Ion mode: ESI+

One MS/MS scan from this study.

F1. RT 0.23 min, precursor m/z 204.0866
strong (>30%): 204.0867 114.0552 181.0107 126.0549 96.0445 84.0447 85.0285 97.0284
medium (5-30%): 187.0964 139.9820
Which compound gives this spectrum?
Composition C8H14NO5+; not identified further.
